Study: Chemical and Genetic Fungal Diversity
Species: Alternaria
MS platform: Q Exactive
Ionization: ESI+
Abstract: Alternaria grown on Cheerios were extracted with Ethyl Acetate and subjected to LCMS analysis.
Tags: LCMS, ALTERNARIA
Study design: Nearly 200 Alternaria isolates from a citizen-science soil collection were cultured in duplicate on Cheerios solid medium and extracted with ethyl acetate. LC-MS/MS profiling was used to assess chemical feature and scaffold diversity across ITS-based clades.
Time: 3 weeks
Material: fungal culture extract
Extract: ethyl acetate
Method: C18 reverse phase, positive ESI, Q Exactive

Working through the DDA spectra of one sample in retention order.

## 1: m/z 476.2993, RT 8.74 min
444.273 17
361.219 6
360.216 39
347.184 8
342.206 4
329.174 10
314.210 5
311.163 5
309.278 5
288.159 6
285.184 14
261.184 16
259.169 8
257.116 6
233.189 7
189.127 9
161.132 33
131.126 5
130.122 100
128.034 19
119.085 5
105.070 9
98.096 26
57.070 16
Composition C27H42NO6+; not identified further.
Fragment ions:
- 57.070 C4H9+
- 98.096 C6H12N+
- 105.070 C8H9+
- 119.085 C9H11+
- 128.034 C5H6NO3+
- 130.122 C7H16NO+
- 161.132 C12H17+
- 189.127 C13H17O+
- 233.189 C16H25O+
- 257.116 C16H17O3+
- 259.169 C17H23O2+
- 261.184 C17H25O2+
- 285.184 C19H25O2+
- 288.159 C17H22NO3+
- 309.278 C20H37O2+
- 314.210 C20H28NO2+
- 329.174 C20H25O4+
- 342.206 C21H28NO3+
- 347.184 C20H27O5+
- 360.216 C21H30NO4+
- 444.273 C26H38NO5+ (CH4O lost)

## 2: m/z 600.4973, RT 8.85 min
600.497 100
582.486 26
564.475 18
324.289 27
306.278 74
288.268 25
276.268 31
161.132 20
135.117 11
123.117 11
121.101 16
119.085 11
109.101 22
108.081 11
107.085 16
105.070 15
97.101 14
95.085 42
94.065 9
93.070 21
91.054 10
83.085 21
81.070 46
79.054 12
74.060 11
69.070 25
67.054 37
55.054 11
Composition C38H66NO4+; not identified further.
Fragment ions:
- 55.054 C4H7+
- 67.054 C5H7+
- 69.070 C5H9+
- 74.060 C3H8NO+
- 79.054 C6H7+
- 81.070 C6H9+
- 83.085 C6H11+
- 91.054 C7H7+
- 93.070 C7H9+
- 94.065 C6H8N+
- 95.085 C7H11+
- 97.101 C7H13+
- 105.070 C8H9+
- 107.085 C8H11+
- 108.081 C7H10N+
- 109.101 C8H13+
- 119.085 C9H11+
- 123.117 C9H15+
- 135.117 C10H15+
- 161.132 C12H17+
- 276.268 C19H34N+
- 288.268 C20H34N+
- 306.278 C20H36NO+
- 324.289 C20H38NO2+
- 564.475 C38H62NO2+ (2 H2O lost)
- 582.486 C38H64NO3+ (H2O lost)
- 600.497 C38H66NO4+ precursor

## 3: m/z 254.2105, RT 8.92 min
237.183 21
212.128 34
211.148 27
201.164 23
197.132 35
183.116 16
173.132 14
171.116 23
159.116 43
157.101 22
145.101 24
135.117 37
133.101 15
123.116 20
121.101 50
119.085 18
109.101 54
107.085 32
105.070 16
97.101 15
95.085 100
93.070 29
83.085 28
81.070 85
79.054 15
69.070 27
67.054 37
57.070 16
Composition C15H28NO2+; not identified further.
Fragment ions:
- 57.070 C4H9+
- 67.054 C5H7+
- 69.070 C5H9+
- 79.054 C6H7+
- 81.070 C6H9+
- 83.085 C6H11+
- 93.070 C7H9+
- 95.085 C7H11+
- 97.101 C7H13+
- 105.070 C8H9+
- 107.085 C8H11+
- 109.101 C8H13+
- 119.085 C9H11+
- 123.116 C9H15+
- 133.101 C10H13+
- 135.117 C10H15+
- 159.116 C12H15+ (C3H13NO2 lost)
- 173.132 C13H17+ (C2H11NO2 lost)
- 201.164 C15H21+ (2 H2O + NH3 lost)
- 237.183 C15H25O2+ (NH3 lost)

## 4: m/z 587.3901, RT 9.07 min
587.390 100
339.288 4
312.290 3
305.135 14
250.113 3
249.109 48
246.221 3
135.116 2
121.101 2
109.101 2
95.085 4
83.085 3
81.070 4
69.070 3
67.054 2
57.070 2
Likely formula C33H56O7 ([M+Na]+, ion C33H56NaO7+).
Fragment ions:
- 57.070 C4H9+
- 67.054 C5H7+
- 69.070 C5H9+
- 81.070 C6H9+
- 83.085 C6H11+
- 95.085 C7H11+
- 109.101 C8H13+
- 135.116 C10H15+
- 249.109 C12H18NaO4+
- 305.135 C15H22NaO5+
- 339.288 C21H39O3+
- 587.390 C33H56NaO7+ precursor

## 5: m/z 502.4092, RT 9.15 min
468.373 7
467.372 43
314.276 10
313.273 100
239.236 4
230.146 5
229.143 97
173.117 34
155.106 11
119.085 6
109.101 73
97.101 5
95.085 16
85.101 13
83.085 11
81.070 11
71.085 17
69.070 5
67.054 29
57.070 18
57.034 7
Ion formula probably C28H56NO6+.
Fragment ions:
- 57.034 C3H5O+
- 57.070 C4H9+
- 67.054 C5H7+
- 69.070 C5H9+
- 71.085 C5H11+
- 81.070 C6H9+
- 83.085 C6H11+
- 85.101 C6H13+
- 95.085 C7H11+
- 97.101 C7H13+
- 109.101 C8H13+
- 119.085 C9H11+
- 155.106 C9H15O2+
- 173.117 C9H17O3+
- 229.143 C12H21O4+
- 239.236 C16H31O+
- 313.273 C19H37O3+
- 467.372 C28H51O5+ (H2O + NH3 lost)

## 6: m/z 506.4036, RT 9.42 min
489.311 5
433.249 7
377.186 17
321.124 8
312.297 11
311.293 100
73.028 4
Likely formula C27H52O7 ([M+NH4]+, ion C27H56NO7+).
Structure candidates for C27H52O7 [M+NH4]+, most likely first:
- 0.37 CCCCCCCCCCCCCCCCCC(=O)OCCOCCOCCOCCC(=O)O
- 0.19 CCCCCCCCCCCCCCCCCC(=O)OCCOCCOCCOCC(=O)OC
- 0.44 other
Fragment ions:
- 73.028 C3H5O2+
- 311.293 C20H39O2+

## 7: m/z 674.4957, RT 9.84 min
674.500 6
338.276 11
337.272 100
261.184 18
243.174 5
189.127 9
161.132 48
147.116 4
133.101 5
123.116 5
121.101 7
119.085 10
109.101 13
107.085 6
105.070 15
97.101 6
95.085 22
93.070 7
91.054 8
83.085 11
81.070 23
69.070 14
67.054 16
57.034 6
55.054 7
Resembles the [M+NH4]+ spectrum of DG 36:7 (m/z 628.4936); the precursor differs by +CH2O2. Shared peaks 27, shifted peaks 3. So [M+NH4]+ of C40H64O7. The link is tentative.
Fragment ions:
- 55.054 C4H7+
- 57.034 C3H5O+
- 67.054 C5H7+
- 69.070 C5H9+
- 81.070 C6H9+
- 83.085 C6H11+
- 91.054 C7H7+
- 93.070 C7H9+
- 95.085 C7H11+
- 97.101 C7H13+
- 105.070 C8H9+
- 107.085 C8H11+
- 109.101 C8H13+
- 119.085 C9H11+
- 123.116 C9H15+
- 133.101 C10H13+
- 147.116 C11H15+
- 161.132 C12H17+
- 261.184 C17H25O2+
- 337.272 C21H37O3+
- 674.500 C40H68NO7+ precursor

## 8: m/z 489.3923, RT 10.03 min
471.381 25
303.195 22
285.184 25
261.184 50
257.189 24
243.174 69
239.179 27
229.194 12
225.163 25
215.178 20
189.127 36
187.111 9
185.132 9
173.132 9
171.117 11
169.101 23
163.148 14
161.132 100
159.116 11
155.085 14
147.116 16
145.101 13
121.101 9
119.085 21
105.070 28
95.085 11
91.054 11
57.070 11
Ion formula probably C31H53O4+.
Fragment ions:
- 57.070 C4H9+
- 91.054 C7H7+
- 95.085 C7H11+
- 105.070 C8H9+
- 119.085 C9H11+
- 145.101 C11H13+
- 147.116 C11H15+
- 155.085 C12H11+
- 159.116 C12H15+
- 161.132 C12H17+
- 163.148 C12H19+
- 169.101 C13H13+
- 171.117 C13H15+
- 173.132 C13H17+
- 185.132 C14H17+
- 187.111 C13H15O+
- 189.127 C13H17O+
- 215.178 C16H23+
- 225.163 C17H21+
- 229.194 C17H25+
- 239.179 C18H23+
- 243.174 C17H23O+
- 257.189 C18H25O+
- 261.184 C17H25O2+
- 303.195 C19H27O3+
- 471.381 C31H51O3+ (H2O lost)

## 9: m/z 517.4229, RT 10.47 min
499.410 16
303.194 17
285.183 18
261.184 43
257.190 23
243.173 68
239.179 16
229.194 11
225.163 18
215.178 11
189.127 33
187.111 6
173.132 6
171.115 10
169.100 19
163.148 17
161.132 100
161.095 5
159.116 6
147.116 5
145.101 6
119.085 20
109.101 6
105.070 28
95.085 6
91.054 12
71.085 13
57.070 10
Ion formula probably C33H57O4+.
Fragment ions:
- 57.070 C4H9+
- 71.085 C5H11+
- 91.054 C7H7+
- 95.085 C7H11+
- 105.070 C8H9+
- 109.101 C8H13+
- 119.085 C9H11+
- 145.101 C11H13+
- 147.116 C11H15+
- 159.116 C12H15+
- 161.095 C11H13O+
- 161.132 C12H17+
- 163.148 C12H19+
- 169.100 C13H13+
- 171.115 C13H15+
- 173.132 C13H17+
- 187.111 C13H15O+
- 189.127 C13H17O+
- 215.178 C16H23+
- 225.163 C17H21+
- 229.194 C17H25+
- 239.179 C18H23+
- 243.173 C17H23O+
- 257.190 C18H25O+
- 261.184 C17H25O2+
- 303.194 C19H27O3+
